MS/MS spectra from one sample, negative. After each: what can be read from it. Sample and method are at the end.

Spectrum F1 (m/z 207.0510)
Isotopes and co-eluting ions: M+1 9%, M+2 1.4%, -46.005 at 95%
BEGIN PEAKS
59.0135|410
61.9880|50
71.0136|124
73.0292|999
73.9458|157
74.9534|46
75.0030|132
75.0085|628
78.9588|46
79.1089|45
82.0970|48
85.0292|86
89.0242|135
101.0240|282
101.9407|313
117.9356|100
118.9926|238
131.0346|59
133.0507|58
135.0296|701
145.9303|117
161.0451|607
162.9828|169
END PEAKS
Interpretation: Composition C7H11O7-; not identified further. RT = 5.5 min Collision energy 35.
Peaks:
  59.0135 = C2H3O2-
  71.0136 = C3H3O2-
  73.0292 = C3H5O2-
  75.0085 = C2H3O3-
  85.0292 = C4H5O2-
  89.0242 = C3H5O3-
  101.0240 = C4H5O3-
  131.0346 = C5H7O4- (loss of C2H4O3)
  133.0507 = C5H9O4- (loss of C2H2O3)
  135.0296 = C4H7O5- (loss of C3H4O2)
  161.0451 = C6H9O5- (loss of CH2O2)

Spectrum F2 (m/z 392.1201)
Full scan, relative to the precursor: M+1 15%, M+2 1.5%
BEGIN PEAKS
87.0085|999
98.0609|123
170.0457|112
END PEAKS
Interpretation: Likely formula C15H23NO11 ([M-H]-, ion C15H22NO11-). RT = 5.5 min Collision energy 35.
Peaks:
  87.0085 = C3H3O3-
  98.0609 = C5H8NO-
  170.0457 = C7H8NO4-
Chance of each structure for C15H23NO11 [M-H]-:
  CC(=O)NC1C(O)CC(O)(C(=O)O)OC1C(O)C(COC(C)=O)OC(C)=O (18%)
  CC(=O)NC1C(O)CC(O)(C(=O)O)OC1C(OC(C)=O)C(O)COC(C)=O (12%)
  CC(=O)NC(C(O)CC(=O)C(=O)O)C(O)C(OC(C)=O)C(O)COC(C)=O (3%)
  none of these (67%)

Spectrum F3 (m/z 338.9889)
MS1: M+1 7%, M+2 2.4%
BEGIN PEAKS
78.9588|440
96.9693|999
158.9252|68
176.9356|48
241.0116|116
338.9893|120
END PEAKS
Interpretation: Likely formula C6H14O12P2 ([M-H]-, ion C6H13O12P2-). Class: Organooxygen compounds. RT = 5.5 min Collision energy 35.
Peaks:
  78.9588 = O3P-
  96.9693 = H2O4P-
  241.0116 = C6H10O8P- (loss of H3PO4)
  338.9893 = precursor
Chance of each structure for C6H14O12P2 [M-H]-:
  Fosfructose, O=P(O)(O)OCC1OC(O)(COP(=O)(O)O)C(O)C1O (30%)
  1,6-di-O-phosphono-fructose, O=C(COP(=O)(O)O)C(O)C(O)C(O)COP(=O)(O)O (14%)
  Fructose 2,6-bisphosphate, O=P(O)(O)OCC1OC(CO)(OP(=O)(O)O)C(O)C1O (13%)
  none of these (43%)

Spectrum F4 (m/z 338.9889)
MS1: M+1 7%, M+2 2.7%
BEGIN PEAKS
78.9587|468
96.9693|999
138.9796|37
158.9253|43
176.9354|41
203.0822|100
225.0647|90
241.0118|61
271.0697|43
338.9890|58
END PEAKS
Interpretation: Likely formula C6H14O12P2 ([M-H]-, ion C6H13O12P2-). RT = 5.5 min Collision energy 35.
Peaks:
  78.9587 = O3P-
  96.9693 = H2O4P-
  241.0118 = C6H10O8P- (loss of H3PO4)
  338.9890 = precursor
Chance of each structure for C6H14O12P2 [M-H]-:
  Fosfructose, O=P(O)(O)OCC1OC(O)(COP(=O)(O)O)C(O)C1O (30%)
  1,6-di-O-phosphono-fructose, O=C(COP(=O)(O)O)C(O)C(O)C(O)COP(=O)(O)O (14%)
  Fructose 2,6-bisphosphate, O=P(O)(O)OCC1OC(CO)(OP(=O)(O)O)C(O)C1O (13%)
  none of these (43%)

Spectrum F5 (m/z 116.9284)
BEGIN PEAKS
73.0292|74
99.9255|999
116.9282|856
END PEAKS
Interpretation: Unknown. RT = 5.6 min Collision energy 35.

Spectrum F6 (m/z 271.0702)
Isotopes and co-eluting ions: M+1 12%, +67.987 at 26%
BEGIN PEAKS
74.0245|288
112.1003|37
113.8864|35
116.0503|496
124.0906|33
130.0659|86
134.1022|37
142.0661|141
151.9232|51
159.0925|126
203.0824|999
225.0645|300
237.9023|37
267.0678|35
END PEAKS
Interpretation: Composition C12H12N2NaO4-; not identified further. This ion alone may not settle the call. RT = 5.4 min Collision energy 35.
Peaks:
  74.0245 = C2H4NO2-
  116.0503 = C8H6N-
  130.0659 = C9H8N-
  142.0661 = C10H8N-
  159.0925 = C10H11N2-
  203.0824 = C11H11N2O2- (loss of CHNaO2)
  225.0645 = C11H10N2NaO2- (loss of CH2O2)

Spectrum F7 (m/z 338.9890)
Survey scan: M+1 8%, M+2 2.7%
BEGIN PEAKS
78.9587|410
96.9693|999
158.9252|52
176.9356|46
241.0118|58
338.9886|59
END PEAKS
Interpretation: Likely formula C6H14O12P2 ([M-H]-, ion C6H13O12P2-). Class: Organooxygen compounds. RT = 5.7 min Collision energy 35.
Peaks:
  78.9587 = O3P-
  96.9693 = H2O4P-
  241.0118 = C6H10O8P- (loss of H3PO4)
  338.9886 = precursor
Chance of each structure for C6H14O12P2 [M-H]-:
  Fosfructose, O=P(O)(O)OCC1OC(O)(COP(=O)(O)O)C(O)C1O (30%)
  1,6-di-O-phosphono-fructose, O=C(COP(=O)(O)O)C(O)C(O)C(O)COP(=O)(O)O (14%)
  Fructose 2,6-bisphosphate, O=P(O)(O)OCC1OC(CO)(OP(=O)(O)O)C(O)C1O (13%)
  none of these (43%)

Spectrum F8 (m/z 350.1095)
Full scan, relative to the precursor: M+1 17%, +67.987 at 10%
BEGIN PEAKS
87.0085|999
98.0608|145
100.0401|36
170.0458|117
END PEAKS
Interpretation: Likely formula C13H21NO10 ([M-H]-, ion C13H20NO10-). Class: Organooxygen compounds. RT = 5.4 min Collision energy 35.
Peaks:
  87.0085 = C3H3O3-
  98.0608 = C5H8NO-
  170.0458 = C7H8NO4-
Chance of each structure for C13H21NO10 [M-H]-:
  N-Acetyl-9-O-acetylneuraminic acid, CC(=O)NC1C(O)CC(O)(C(=O)O)OC1C(O)C(O)COC(C)=O (47%)
  7-O-Acetyl-N-acetylneuraminic acid, CC(=O)NC1C(O)CC(O)(C(=O)O)OC1C(OC(C)=O)C(O)CO (10%)
  CC(=O)NC(C(O)CC(=O)C(=O)O)C(O)C(O)C(O)COC(C)=O (5%)
  CC(=O)NC1C(O)CC(O)(C(=O)O)OC1C(O)C(CO)OC(C)=O (4%)
  CC(=O)NC1C(OC(C)=O)CC(O)(C(=O)O)OC1C(O)C(O)CO (3%)
  none of these (31%)

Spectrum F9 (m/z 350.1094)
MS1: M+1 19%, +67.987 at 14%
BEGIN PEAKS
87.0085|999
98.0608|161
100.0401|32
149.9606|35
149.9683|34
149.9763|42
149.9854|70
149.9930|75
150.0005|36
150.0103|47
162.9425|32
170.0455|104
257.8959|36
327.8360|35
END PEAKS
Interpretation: Likely formula C13H21NO10 ([M-H]-, ion C13H20NO10-). Class: Organooxygen compounds. RT = 5.6 min Collision energy 35.
Peaks:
  87.0085 = C3H3O3-
  98.0608 = C5H8NO-
  170.0455 = C7H8NO4-
Chance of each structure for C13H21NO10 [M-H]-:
  N-Acetyl-9-O-acetylneuraminic acid, CC(=O)NC1C(O)CC(O)(C(=O)O)OC1C(O)C(O)COC(C)=O (49%)
  7-O-Acetyl-N-acetylneuraminic acid, CC(=O)NC1C(O)CC(O)(C(=O)O)OC1C(OC(C)=O)C(O)CO (14%)
  CC(=O)NC1C(O)CC(O)(C(=O)O)OC1C(O)C(CO)OC(C)=O (5%)
  CC(=O)NC1C(OC(C)=O)CC(O)(C(=O)O)OC1C(O)C(O)CO (4%)
  none of these (28%)

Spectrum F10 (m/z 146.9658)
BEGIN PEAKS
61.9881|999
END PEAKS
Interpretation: No annotation. RT = 5.5 min Collision energy 35.

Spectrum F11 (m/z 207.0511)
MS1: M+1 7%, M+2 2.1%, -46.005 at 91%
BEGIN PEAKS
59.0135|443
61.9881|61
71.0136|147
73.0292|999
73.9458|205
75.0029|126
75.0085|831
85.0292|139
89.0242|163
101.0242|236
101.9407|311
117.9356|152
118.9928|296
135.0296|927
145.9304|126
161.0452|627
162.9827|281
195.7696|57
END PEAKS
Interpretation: Composition C7H11O7-; not identified further. RT = 5.5 min Collision energy 35.
Peaks:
  59.0135 = C2H3O2-
  71.0136 = C3H3O2-
  73.0292 = C3H5O2-
  75.0085 = C2H3O3-
  85.0292 = C4H5O2-
  89.0242 = C3H5O3-
  101.0242 = C4H5O3-
  135.0296 = C4H7O5- (loss of C3H4O2)
  161.0452 = C6H9O5- (loss of CH2O2)

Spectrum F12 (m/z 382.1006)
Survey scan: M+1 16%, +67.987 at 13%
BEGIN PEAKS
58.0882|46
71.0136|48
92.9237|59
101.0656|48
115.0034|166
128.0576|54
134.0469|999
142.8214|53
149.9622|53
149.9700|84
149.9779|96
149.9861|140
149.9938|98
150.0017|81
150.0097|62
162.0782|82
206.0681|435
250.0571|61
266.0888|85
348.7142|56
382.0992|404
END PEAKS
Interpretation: C14H17N5O8, [M-H]-: S-N6-succinyladenosine or an isomer (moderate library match). O=C(O)CC(Nc1ncnc2c1ncn2C1OC(CO)C(O)C1O)C(=O)O. Compound class: Purine nucleosides. RT = 5.6 min Collision energy 35.
Peaks:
  71.0136 = C3H3O2-
  115.0034 = C4H3O4-
  134.0469 = C5H4N5-
  162.0782 = C7H8N5-
  206.0681 = C8H8N5O2-
  250.0571 = C9H8N5O4-
  266.0888 = C10H12N5O4-
  382.0992 = precursor

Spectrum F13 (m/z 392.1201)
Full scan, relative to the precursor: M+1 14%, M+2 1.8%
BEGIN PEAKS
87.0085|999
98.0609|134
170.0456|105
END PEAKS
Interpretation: Likely formula C15H23NO11 ([M-H]-, ion C15H22NO11-). Class: Organooxygen compounds. RT = 5.8 min Collision energy 35.
Peaks:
  87.0085 = C3H3O3-
  98.0609 = C5H8NO-
  170.0456 = C7H8NO4-
Chance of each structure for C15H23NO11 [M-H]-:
  CC(=O)NC1C(O)CC(O)(C(=O)O)OC1C(O)C(COC(C)=O)OC(C)=O (18%)
  CC(=O)NC1C(O)CC(O)(C(=O)O)OC1C(OC(C)=O)C(O)COC(C)=O (12%)
  CC(=O)NC(C(O)CC(=O)C(=O)O)C(O)C(OC(C)=O)C(O)COC(C)=O (3%)
  none of these (67%)

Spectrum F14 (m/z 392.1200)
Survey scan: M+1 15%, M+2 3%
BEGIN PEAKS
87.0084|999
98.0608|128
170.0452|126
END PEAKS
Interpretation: Likely formula C15H23NO11 ([M-H]-, ion C15H22NO11-). RT = 5.6 min Collision energy 35.
Peaks:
  87.0084 = C3H3O3-
  98.0608 = C5H8NO-
  170.0452 = C7H8NO4-
Chance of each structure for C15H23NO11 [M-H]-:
  CC(=O)NC1C(O)CC(O)(C(=O)O)OC1C(O)C(COC(C)=O)OC(C)=O (18%)
  CC(=O)NC1C(O)CC(O)(C(=O)O)OC1C(OC(C)=O)C(O)COC(C)=O (12%)
  CC(=O)NC(C(O)CC(=O)C(=O)O)C(O)C(OC(C)=O)C(O)COC(C)=O (3%)
  none of these (67%)

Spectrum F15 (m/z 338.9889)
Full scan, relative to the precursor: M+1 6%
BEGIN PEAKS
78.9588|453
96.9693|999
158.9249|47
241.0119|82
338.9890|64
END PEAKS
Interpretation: Likely formula C6H14O12P2 ([M-H]-, ion C6H13O12P2-). Class: Organooxygen compounds. RT = 5.6 min Collision energy 35.
Peaks:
  78.9588 = O3P-
  96.9693 = H2O4P-
  241.0119 = C6H10O8P- (loss of H3PO4)
  338.9890 = precursor
Chance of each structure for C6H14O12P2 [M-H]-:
  Fosfructose, O=P(O)(O)OCC1OC(O)(COP(=O)(O)O)C(O)C1O (30%)
  1,6-di-O-phosphono-fructose, O=C(COP(=O)(O)O)C(O)C(O)C(O)COP(=O)(O)O (14%)
  Fructose 2,6-bisphosphate, O=P(O)(O)OCC1OC(CO)(OP(=O)(O)O)C(O)C1O (13%)
  none of these (43%)

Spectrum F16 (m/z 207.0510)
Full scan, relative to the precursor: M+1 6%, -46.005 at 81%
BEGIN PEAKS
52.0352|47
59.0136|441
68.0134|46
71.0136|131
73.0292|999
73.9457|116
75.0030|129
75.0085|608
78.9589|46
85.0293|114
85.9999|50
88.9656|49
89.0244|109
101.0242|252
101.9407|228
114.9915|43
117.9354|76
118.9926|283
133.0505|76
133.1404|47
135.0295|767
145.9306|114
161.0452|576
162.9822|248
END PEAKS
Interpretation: Composition C7H11O7-; not identified further. RT = 5.7 min Collision energy 35.
Peaks:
  59.0136 = C2H3O2-
  71.0136 = C3H3O2-
  73.0292 = C3H5O2-
  75.0085 = C2H3O3-
  85.0293 = C4H5O2-
  89.0244 = C3H5O3-
  101.0242 = C4H5O3-
  133.0505 = C5H9O4- (loss of C2H2O3)
  135.0295 = C4H7O5- (loss of C3H4O2)
  161.0452 = C6H9O5- (loss of CH2O2)

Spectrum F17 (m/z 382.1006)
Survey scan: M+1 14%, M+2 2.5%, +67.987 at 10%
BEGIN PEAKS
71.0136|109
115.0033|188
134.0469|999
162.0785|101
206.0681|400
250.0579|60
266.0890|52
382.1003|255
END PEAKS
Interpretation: Putatively S-N6-succinyladenosine (C14H17N5O8, [M-H]-): O=C(O)CC(Nc1ncnc2c1ncn2C1OC(CO)C(O)C1O)C(=O)O Regioisomers cannot be ruled out by MS2. (Nucleosides, nucleotides, and analogues / Purine nucleosides). RT = 5.4 min Collision energy 35.
Peaks:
  71.0136 = C3H3O2-
  115.0033 = C4H3O4- (piece *C(CC(=O)O)C(=O)O)
  134.0469 = C5H4N5- deprotonated adenine
  162.0785 = C7H8N5-
  206.0681 = C8H8N5O2-
  250.0579 = C9H8N5O4- (piece *n1cnc2c(NC(CC(=O)O)C(=O)O)ncnc21)
  266.0890 = C10H12N5O4- (piece *Nc1ncnc2c1ncn2C1OC(CO)C(O)C1O)
  382.1003 = precursor

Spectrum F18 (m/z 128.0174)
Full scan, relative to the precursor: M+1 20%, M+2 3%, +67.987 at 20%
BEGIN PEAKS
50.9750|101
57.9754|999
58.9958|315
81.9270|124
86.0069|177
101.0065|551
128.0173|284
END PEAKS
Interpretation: Unassigned. RT = 5.7 min Collision energy 35.

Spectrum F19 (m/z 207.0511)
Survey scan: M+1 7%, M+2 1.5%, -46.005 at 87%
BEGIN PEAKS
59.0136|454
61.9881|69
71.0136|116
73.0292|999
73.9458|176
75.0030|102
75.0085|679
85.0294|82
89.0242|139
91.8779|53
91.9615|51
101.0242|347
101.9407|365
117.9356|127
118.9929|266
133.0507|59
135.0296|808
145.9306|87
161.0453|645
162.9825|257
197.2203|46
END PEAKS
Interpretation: Composition C7H11O7-; not identified further. RT = 5.6 min Collision energy 35.
Peaks:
  59.0136 = C2H3O2-
  71.0136 = C3H3O2-
  73.0292 = C3H5O2-
  75.0085 = C2H3O3-
  85.0294 = C4H5O2-
  89.0242 = C3H5O3-
  101.0242 = C4H5O3-
  133.0507 = C5H9O4- (loss of C2H2O3)
  135.0296 = C4H7O5- (loss of C3H4O2)
  161.0453 = C6H9O5- (loss of CH2O2)

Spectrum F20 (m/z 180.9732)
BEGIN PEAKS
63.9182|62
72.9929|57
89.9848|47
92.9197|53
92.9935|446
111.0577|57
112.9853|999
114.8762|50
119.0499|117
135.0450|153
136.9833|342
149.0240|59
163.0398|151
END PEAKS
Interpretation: Composition C3HF3NaO4-; not identified further. This ion alone may not settle the call. RT = 5.7 min Collision energy 35.
Peaks:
  72.9929 = C2HO3-
  112.9853 = C2F3O2- (loss of CHNaO2)
  136.9833 = C2HF3NaO2- (loss of CO2)

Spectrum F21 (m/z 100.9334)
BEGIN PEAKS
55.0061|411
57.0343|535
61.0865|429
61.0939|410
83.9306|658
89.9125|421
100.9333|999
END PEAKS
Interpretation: Not annotated. RT = 5.6 min Collision energy 35.

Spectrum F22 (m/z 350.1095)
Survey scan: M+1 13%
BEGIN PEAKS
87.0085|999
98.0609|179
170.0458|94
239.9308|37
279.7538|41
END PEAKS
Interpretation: Likely formula C13H21NO10 ([M-H]-, ion C13H20NO10-). Class: Organooxygen compounds. RT = 5.7 min Collision energy 35.
Peaks:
  87.0085 = C3H3O3-
  98.0609 = C5H8NO-
  170.0458 = C7H8NO4-
Chance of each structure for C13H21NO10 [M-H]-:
  N-Acetyl-9-O-acetylneuraminic acid, CC(=O)NC1C(O)CC(O)(C(=O)O)OC1C(O)C(O)COC(C)=O (47%)
  7-O-Acetyl-N-acetylneuraminic acid, CC(=O)NC1C(O)CC(O)(C(=O)O)OC1C(OC(C)=O)C(O)CO (10%)
  CC(=O)NC(C(O)CC(=O)C(=O)O)C(O)C(O)C(O)COC(C)=O (5%)
  CC(=O)NC1C(O)CC(O)(C(=O)O)OC1C(O)C(CO)OC(C)=O (4%)
  CC(=O)NC1C(OC(C)=O)CC(O)(C(=O)O)OC1C(O)C(O)CO (3%)
  none of these (31%)

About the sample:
Sample origin: Homo sapiens
MS platform: Thermo Fusion Tribrid Orbitrap
Material: colon biopsy
Treatment: before FMT-AID
Clinical group: ulcerative colitis
Run details: factor: Pre-FMT; sample source: Biopsy; chromatography: Reversed phase; ACQUITY UPLC CSH C18 (100 x 1 mm, 1.7 um)
Study: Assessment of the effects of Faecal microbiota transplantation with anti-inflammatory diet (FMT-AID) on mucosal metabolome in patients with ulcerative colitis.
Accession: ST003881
